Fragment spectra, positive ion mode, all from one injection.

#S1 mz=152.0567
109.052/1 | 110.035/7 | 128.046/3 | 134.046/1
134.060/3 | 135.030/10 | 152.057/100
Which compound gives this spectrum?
[M+H]+ of guanine (C5H5N5O); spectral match. Nc1nc(=O)c2[nH]cnc2[nH]1. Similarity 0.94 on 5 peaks. Eluted at 19 s.
Peak formulas, by exact mass: m/z 109.052 C4H5N4+ loss of HNCO; m/z 110.035 C4H4N3O+ loss of CH2N2; m/z 134.046 C5H4N5+ loss of H2O; m/z 135.030 C5H3N4O+ loss of NH3; m/z 152.057 C5H6N5O+ (precursor)

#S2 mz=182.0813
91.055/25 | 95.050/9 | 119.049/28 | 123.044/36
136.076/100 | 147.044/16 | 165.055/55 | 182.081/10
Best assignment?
Formula only (level 4): ion C9H12NO3+; adduct uncertain. Eluted at 19 s.
Peak formulas, by exact mass: m/z 91.055 C7H7+ loss of C2H5NO3; m/z 95.050 C6H7O+ loss of C3H5NO2; m/z 119.049 C8H7O+ loss of CH5NO2; m/z 123.044 C7H7O2+ loss of C2H5NO; m/z 136.076 C8H10NO+ loss of CH2O2; m/z 147.044 C9H7O2+ loss of H2O + NH3; m/z 165.055 C9H9O3+ loss of NH3; m/z 182.081 C9H12NO3+ (precursor)

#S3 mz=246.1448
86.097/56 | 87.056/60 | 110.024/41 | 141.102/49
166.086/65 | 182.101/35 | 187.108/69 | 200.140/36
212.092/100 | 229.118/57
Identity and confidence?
C10H19N3O4, [M+H]+: Asparaginyl-Isoleucine or an isomer (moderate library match). CCC(C)C(NC(=O)C(N)CC(N)=O)C(=O)O. Eluted at 33 s.
Peak formulas, by exact mass: m/z 86.097 C5H12N+; m/z 87.056 C3H7N2O+; m/z 110.024 C5H4NO2+; m/z 141.102 C7H13N2O+; m/z 166.086 C9H12NO2+ loss of CH8N2O2; m/z 187.108 C8H15N2O3+ loss of C2H5NO; m/z 200.140 C9H18N3O2+ loss of CH2O2; m/z 229.118 C10H17N2O4+ loss of NH3

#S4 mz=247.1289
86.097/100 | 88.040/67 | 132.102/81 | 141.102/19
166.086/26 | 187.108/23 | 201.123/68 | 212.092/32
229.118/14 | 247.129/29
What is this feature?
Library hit: aspartylleucine; C10H18N2O5; [M+H]+; CC(C)CC(NC(=O)C(N)CC(=O)O)C(=O)O. A positional isomer or stereoisomer could give the same spectrum. Eluted at 40 s.
Peak formulas, by exact mass: m/z 86.097 C5H12N+; m/z 88.040 C3H6NO2+; m/z 132.102 C6H14NO2+; m/z 141.102 C7H13N2O+; m/z 166.086 C9H12NO2+ loss of CH7NO3; m/z 187.108 C8H15N2O3+ loss of C2H4O2; m/z 201.123 C9H17N2O3+ loss of CH2O2; m/z 212.092 C10H14NO4+ loss of H2O + NH3; m/z 229.118 C10H17N2O4+ loss of H2O; m/z 247.129 C10H19N2O5+ (precursor)

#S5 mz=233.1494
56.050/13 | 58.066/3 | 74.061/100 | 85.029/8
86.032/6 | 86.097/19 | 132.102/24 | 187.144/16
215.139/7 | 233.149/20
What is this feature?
[M+H]+, C10H20N2O4, CC(C)CC(NC(=O)C(N)C(C)O)C(=O)O, Threonylleucine [level 2] No standard was run, so an isomer is possible. Eluted at 42 s.
Peak formulas, by exact mass: m/z 56.050 C3H6N+; m/z 58.066 C3H8N+; m/z 74.061 C3H8NO+; m/z 85.029 C4H5O2+; m/z 86.097 C5H12N+; m/z 132.102 C6H14NO2+; m/z 187.144 C9H19N2O2+ loss of CH2O2; m/z 215.139 C10H19N2O3+ loss of H2O; m/z 233.149 C10H21N2O4+ (precursor)

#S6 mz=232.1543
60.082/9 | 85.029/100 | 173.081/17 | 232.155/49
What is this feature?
CAR 4:0, C11H22NO4, [M]+ (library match). Class: acylcarnitine. Eluted at 46 s.
Peak formulas, by exact mass: m/z 60.082 C3H10N+; m/z 85.029 C4H5O2+; m/z 173.081 C8H13O4+ loss of C3H9N; m/z 232.155 C11H22NO4+ (precursor)

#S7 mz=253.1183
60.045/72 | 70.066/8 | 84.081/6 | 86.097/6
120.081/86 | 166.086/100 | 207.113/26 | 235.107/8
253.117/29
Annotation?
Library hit: Ser-phe; C12H16N2O4; [M+H]+; NC(CO)C(=O)NC(Cc1ccccc1)C(=O)O. Eluted at 49 s.
Peak formulas, by exact mass: m/z 60.045 C2H6NO+; m/z 70.066 C4H8N+; m/z 84.081 C5H10N+; m/z 86.097 C5H12N+; m/z 120.081 C8H10N+ phenylalanine immonium; m/z 166.086 C9H12NO2+ from *NC(Cc1ccccc1)C(=O)O; m/z 207.113 C11H15N2O2+ loss of CH2O2; m/z 235.107 C12H15N2O3+ loss of H2O; m/z 253.117 C12H17N2O4+ (precursor)

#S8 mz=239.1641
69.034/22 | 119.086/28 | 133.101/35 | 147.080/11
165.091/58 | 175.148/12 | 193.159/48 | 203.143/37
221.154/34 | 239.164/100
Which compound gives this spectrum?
C14H22O3, [M+H]+: 3,4-Dimethyl-5-pentyl-2-furanpropanoic acid or an isomer (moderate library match). CCCCCc1oc(CCC(=O)O)c(C)c1C. Eluted at 144 s.
Peak formulas, by exact mass: m/z 119.086 C9H11+; m/z 133.101 C10H13+; m/z 165.091 C10H13O2+ loss of C4H10O; m/z 175.148 C13H19+ loss of CH2O2 + H2O; m/z 193.159 C13H21O+ loss of CH2O2; m/z 203.143 C14H19O+ loss of 2 H2O; m/z 221.154 C14H21O2+ loss of H2O; m/z 239.164 C14H23O3+ (precursor)

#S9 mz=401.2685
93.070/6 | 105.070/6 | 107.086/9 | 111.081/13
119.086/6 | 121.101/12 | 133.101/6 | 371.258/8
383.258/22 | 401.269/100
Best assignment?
[M+H]+ of C25H36O4; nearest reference CC(C(=O)O)C1CCC2(C)C3C(=O)C=C4C(CCC(=O)C4(C)C)C3(C)CCC12C, or a close isomer. Class: Steroids and steroid derivatives. Eluted at 195 s.
Peak formulas, by exact mass: m/z 93.070 C7H9+; m/z 105.070 C8H9+; m/z 107.086 C8H11+; m/z 111.081 C7H11O+; m/z 119.086 C9H11+; m/z 121.101 C9H13+; m/z 133.101 C10H13+; m/z 383.258 C25H35O3+ loss of H2O; m/z 401.269 C25H37O4+ (precursor)

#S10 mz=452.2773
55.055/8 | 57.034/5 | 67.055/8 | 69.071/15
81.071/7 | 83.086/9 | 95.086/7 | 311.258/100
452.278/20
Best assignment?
Level 3: LPE 16:1 | C21H42NO7P | [M+H]+. Eluted at 260 s.
Peak formulas, by exact mass: m/z 55.055 C4H7+; m/z 57.034 C3H5O+; m/z 67.055 C5H7+; m/z 69.071 C5H9+; m/z 81.071 C6H9+; m/z 83.086 C6H11+; m/z 95.086 C7H11+; m/z 311.258 C19H35O3+; m/z 452.278 C21H43NO7P+ (precursor)

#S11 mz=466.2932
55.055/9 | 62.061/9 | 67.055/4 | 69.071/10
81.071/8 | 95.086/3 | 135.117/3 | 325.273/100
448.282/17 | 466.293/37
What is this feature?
lysophosphatidylethanolamine; LPE 17:1; C22H44NO7P; [M+H]+. Eluted at 281 s.
Peak formulas, by exact mass: m/z 55.055 C4H7+; m/z 62.061 C2H8NO+; m/z 69.071 C5H9+; m/z 81.071 C6H9+; m/z 325.273 C20H37O3+; m/z 466.293 C22H45NO7P+ (precursor)

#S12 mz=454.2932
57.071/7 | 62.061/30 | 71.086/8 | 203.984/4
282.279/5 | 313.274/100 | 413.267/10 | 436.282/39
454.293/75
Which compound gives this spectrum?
Lipid: LPE 16:0 (C21H44NO7P, [M+H]+). Eluted at 285 s.
Peak formulas, by exact mass: m/z 57.071 C4H9+; m/z 62.061 C2H8NO+; m/z 71.086 C5H11+; m/z 282.279 C18H36NO+; m/z 313.274 C19H37O3+; m/z 413.267 C19H42O7P+ loss of C2H3N; m/z 454.293 C21H45NO7P+ (precursor)

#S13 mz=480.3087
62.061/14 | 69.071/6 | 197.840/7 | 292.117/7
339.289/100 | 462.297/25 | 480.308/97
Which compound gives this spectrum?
Level 3: LPE 18:1 | C23H46NO7P | [M+H]+. Eluted at 292 s.
Peak formulas, by exact mass: m/z 62.061 C2H8NO+; m/z 69.071 C5H9+; m/z 339.289 C21H39O3+; m/z 480.308 C23H47NO7P+ (precursor)

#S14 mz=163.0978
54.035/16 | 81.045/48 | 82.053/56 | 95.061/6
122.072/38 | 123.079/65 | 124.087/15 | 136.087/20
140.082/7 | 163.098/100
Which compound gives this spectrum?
Level 2: C8H12N4O | [M+H-H2O]+ | CCc1noc(C2CN=CNC2)n1 A positional isomer or stereoisomer could give the same spectrum. Belongs to Organoheterocyclic compounds. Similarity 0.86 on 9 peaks. Eluted at 466 s.
Peak formulas, by exact mass: m/z 54.035 C3H4N+; m/z 81.045 C4H5N2+ loss of C4H6N2; m/z 95.061 C5H7N2+ loss of C3H4N2; m/z 122.072 C6H8N3+ loss of C2H3N; m/z 123.079 C6H9N3+•; m/z 136.087 C7H10N3+ loss of HCN; m/z 163.098 C8H11N4+ (precursor)

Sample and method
Species: Botrytis cinerea
MS platform: Q Exactive Plus
Preparation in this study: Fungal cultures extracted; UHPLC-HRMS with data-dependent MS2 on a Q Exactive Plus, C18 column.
Method: UHPLC-HRMS ddMS2 C18 Q Exactive Plus
Title: environmental fungi dataset 01
